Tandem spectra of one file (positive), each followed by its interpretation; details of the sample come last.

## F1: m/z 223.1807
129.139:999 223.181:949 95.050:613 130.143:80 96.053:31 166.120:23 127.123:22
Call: Likely formula C13H22N2O ([M+H]+, ion C13H23N2O+). RT = 2.6 min.
Candidates for C13H22N2O [M+H]+, with the chance of each: Nigragillin, CC=CC=CC(=O)N1CC(C)N(C)CC1C 0.34; not listed 0.66
Peak formulas, by exact mass: 223.181 C13H23N2O+ (precursor); 129.139 C7H17N2+ (C6H6O lost); 95.050 C6H7O+

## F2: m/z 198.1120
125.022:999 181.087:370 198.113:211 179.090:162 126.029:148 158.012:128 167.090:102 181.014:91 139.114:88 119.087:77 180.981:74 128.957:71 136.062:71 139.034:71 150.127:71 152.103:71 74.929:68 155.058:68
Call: Ion formula C10H16NO3+; adduct and structure open. RT = 2.4 min.
Peak formulas, by exact mass: 198.113 C10H16NO3+ (precursor); 125.022 C6H5O3+ (C4H11N lost)

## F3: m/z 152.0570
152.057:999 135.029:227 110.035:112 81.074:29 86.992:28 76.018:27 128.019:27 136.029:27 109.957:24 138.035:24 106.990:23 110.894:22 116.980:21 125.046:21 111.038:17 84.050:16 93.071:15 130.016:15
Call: Ion formula C5H6N5O+; adduct and structure open. Class: Imidazopyrimidines. RT = 0.5 min.
Peak formulas, by exact mass: 152.057 C5H6N5O+ (precursor); 135.029 C5H3N4O+ (NH3 lost); 125.046 C4H5N4O+ (HCN lost); 110.035 C4H4N3O+ (CH2N2 lost)

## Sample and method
Source: Homo sapiens
Mass spectrometer: maXis
Study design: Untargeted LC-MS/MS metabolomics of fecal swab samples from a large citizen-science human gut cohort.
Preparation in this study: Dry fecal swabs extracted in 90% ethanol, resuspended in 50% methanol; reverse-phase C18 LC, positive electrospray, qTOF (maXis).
Material: feces
Extract: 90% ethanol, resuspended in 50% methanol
Clinical group: healthy
Data set: AmericanGut3K dataset
Repository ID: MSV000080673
